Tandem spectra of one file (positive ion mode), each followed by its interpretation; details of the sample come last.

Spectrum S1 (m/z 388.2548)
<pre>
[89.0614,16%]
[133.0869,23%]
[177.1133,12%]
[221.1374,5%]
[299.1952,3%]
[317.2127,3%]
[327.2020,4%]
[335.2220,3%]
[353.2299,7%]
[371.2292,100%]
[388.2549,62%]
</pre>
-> [M+NH4]+ of C16H34O9: Octaethylene glycol, OCCOCCOCCOCCOCCOCCOCCOCCO. Likely class: Organooxygen compounds. tR 0.4 min.
Chance of each structure for C16H34O9 [M+NH4]+: Octaethylene glycol, OCCOCCOCCOCCOCCOCCOCCOCCO, p=0.90; something else, p=0.10
Fragment ions: 388.2549 C16H38NO9+ (precursor); 371.2292 C16H35O9+ loss of NH3; 327.2020 C14H31O8+ loss of C2H7NO; 177.1133 C8H17O4+; 133.0869 C6H13O3+

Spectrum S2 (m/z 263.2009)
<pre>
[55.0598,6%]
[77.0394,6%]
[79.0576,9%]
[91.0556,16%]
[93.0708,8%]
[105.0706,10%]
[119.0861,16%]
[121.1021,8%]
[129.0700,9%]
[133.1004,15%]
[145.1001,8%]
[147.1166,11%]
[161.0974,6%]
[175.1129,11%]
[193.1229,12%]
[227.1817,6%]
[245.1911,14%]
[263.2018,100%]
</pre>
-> Ion formula C17H27O2+; adduct and structure open. tR 0.5 min.
Fragment ions: 263.2018 C17H27O2+ (precursor); 245.1911 C17H25O+ loss of H2O; 193.1229 C12H17O2+ loss of C5H10; 175.1129 C12H15O+ loss of C5H12O; 147.1166 C11H15+; 133.1004 C10H13+; 129.0700 C10H9+; 121.1021 C9H13+; 119.0861 C9H11+; 105.0706 C8H9+; 93.0708 C7H9+; 77.0394 C6H5+

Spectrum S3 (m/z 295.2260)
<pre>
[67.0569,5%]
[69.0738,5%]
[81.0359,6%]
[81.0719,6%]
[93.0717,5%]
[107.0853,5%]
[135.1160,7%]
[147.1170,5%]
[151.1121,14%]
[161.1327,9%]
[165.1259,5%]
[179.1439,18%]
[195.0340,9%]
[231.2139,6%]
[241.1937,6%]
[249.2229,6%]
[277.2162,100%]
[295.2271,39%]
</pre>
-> Ion formula C18H31O3+; adduct and structure open. tR 0.8 min.
Fragment ions: 295.2271 C18H31O3+ (precursor); 277.2162 C18H29O2+ loss of H2O; 249.2229 C17H29O+ loss of CH2O2; 179.1439 C12H19O+; 161.1327 C12H17+; 151.1121 C10H15O+; 147.1170 C11H15+; 107.0853 C8H11+

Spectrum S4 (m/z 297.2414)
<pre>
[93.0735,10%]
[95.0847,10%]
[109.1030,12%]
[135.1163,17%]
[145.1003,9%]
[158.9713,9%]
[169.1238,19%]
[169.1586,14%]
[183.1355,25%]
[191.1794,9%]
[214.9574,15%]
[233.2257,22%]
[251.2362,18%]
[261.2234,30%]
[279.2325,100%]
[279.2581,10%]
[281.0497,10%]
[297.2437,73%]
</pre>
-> Ion formula C18H33O3+; adduct and structure open. tR 0.9 min.
Fragment ions: 297.2437 C18H33O3+ (precursor); 279.2325 C18H31O2+ loss of H2O; 251.2362 C17H31O+ loss of CH2O2; 233.2257 C17H29+ loss of CH2O2 + H2O; 191.1794 C14H23+; 169.1586 C11H21O+; 135.1163 C10H15+; 95.0847 C7H11+

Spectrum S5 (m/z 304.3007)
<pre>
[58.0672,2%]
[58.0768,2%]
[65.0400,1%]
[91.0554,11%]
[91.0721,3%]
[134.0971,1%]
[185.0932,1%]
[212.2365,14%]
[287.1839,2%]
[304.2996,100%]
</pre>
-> Ion formula C21H38N+; adduct and structure open. Likely class: Benzene and substituted derivatives. tR 1.0 min.
Fragment ions: 304.2996 C21H38N+ (precursor); 212.2365 C14H30N+ loss of C7H8; 134.0971 C9H12N+; 91.0554 C7H7+

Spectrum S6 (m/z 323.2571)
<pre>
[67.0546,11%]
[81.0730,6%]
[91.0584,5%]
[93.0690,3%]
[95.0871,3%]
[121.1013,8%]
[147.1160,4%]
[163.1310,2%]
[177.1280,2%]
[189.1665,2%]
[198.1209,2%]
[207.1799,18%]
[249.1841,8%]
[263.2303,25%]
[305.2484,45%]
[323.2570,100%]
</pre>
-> Ion formula C20H35O3+; adduct and structure open. tR 1.0 min.
Fragment ions: 323.2570 C20H35O3+ (precursor); 305.2484 C20H33O2+ loss of H2O; 249.1841 C16H25O2+ loss of C4H10O; 177.1280 C12H17O+; 121.1013 C9H13+; 67.0546 C5H7+

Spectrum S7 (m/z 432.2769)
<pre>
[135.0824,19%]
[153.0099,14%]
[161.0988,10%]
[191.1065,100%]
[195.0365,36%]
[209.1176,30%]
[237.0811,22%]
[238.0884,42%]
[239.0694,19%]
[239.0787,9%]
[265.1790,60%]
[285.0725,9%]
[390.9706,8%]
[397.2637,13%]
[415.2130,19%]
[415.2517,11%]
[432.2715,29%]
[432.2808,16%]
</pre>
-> Likely formula C25H34O5 ([M+NH4]+, ion C25H38NO5+). Likely class: Benzene and substituted derivatives. tR 1.0 min.
Chance of each structure for C25H34O5 [M+NH4]+: CCCCOCC(O)COc1ccc(C(C)(C)c2ccc(OCC3CO3)cc2)cc1, p=0.30; CC(C)COCC(O)COc1ccc(C(C)(C)c2ccc(OCC3CO3)cc2)cc1 (in silico), p=0.04; something else, p=0.66
Fragment ions: 432.2715 C25H38NO5+ (precursor); 397.2637 C25H35NO3+•; 265.1790 C16H25O3+; 209.1176 C12H17O3+; 191.1065 C12H15O2+

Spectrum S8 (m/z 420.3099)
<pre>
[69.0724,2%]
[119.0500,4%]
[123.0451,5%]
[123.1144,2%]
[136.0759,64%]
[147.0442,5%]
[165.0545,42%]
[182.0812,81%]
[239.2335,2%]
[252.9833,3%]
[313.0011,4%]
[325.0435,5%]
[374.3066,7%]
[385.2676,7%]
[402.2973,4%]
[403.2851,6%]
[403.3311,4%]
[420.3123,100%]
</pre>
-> Ion formula C25H42NO4+; adduct and structure open. Likely class: Carboxylic acids and derivatives. tR 1.1 min.
Fragment ions: 420.3123 C25H42NO4+ (precursor); 403.2851 C25H39O4+ loss of NH3; 374.3066 C24H40NO2+ loss of CH2O2; 182.0812 C9H12NO3+; 165.0545 C9H9O3+; 147.0442 C9H7O2+; 136.0759 C8H10NO+; 123.0451 C7H7O2+; 119.0500 C8H7O+

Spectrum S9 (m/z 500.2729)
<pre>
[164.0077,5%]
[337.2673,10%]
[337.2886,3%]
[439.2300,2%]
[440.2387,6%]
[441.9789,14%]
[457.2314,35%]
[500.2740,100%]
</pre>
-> [M+Na]+ of LPE 18:2, C23H44NO7P. tR 1.3 min.
Fragment ions: 500.2740 C23H44NNaO7P+ (precursor); 457.2314 C21H39NaO7P+ loss of C2H5N; 337.2886 C18H42O3P+; 164.0077 C2H8NNaO4P+

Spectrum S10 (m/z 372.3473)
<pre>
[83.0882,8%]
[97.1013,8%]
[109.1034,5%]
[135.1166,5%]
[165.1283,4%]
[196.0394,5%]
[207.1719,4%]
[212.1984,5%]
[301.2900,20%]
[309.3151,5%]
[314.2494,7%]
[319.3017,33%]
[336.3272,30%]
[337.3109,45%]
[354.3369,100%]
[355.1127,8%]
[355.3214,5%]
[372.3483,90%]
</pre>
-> Likely formula C22H45NO3 ([M+H]+, ion C22H46NO3+). tR 1.3 min.
Fragment ions: 372.3483 C22H46NO3+ (precursor); 355.3214 C22H43O3+ loss of NH3; 354.3369 C22H44NO2+ loss of H2O; 337.3109 C22H41O2+ loss of H2O + NH3; 336.3272 C22H42NO+ loss of 2 H2O; 319.3017 C22H39O+ loss of 2 H2O + NH3; 309.3151 C21H41O+ loss of CH5NO2; 301.2900 C22H37+ loss of H9NO3; 165.1283 C11H17O+; 135.1166 C10H15+; 97.1013 C7H13+

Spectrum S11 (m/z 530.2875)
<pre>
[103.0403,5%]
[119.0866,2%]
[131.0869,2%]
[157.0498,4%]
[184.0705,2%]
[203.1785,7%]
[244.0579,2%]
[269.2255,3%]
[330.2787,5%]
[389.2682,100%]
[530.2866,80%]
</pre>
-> Ion formula C26H45NO8P+; adduct and structure open. Likely class: Glycerophospholipids. tR 1.4 min.
Fragment ions: 530.2866 C26H45NO8P+ (precursor); 389.2682 C24H37O4+; 330.2787 C22H36NO+

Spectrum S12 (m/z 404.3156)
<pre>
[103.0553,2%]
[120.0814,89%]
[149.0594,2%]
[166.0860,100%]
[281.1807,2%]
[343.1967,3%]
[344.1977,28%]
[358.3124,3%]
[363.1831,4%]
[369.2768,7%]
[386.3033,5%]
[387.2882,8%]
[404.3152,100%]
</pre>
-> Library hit: Phe-C16:0; C25H41NO3; [M+H]+; CCCCCCCCCCCCCCCC(=O)NC(Cc1ccccc1)C(=O)O. Could also be FA 16:0 amide of phenylalanine. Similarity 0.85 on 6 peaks. tR 1.7 min.
Fragment ions: 404.3152 C25H42NO3+ (precursor); 166.0860 C9H12NO2+; 149.0594 C9H9O2+; 120.0814 C8H10N+; 103.0553 C8H7+

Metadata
Source given for the study: Homo sapiens/Rattus norvegicus
Method: QTOF positive mode
Data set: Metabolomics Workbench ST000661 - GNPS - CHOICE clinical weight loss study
Keywords: Metabolomics Workbench, ST000661, MS analysis
Repository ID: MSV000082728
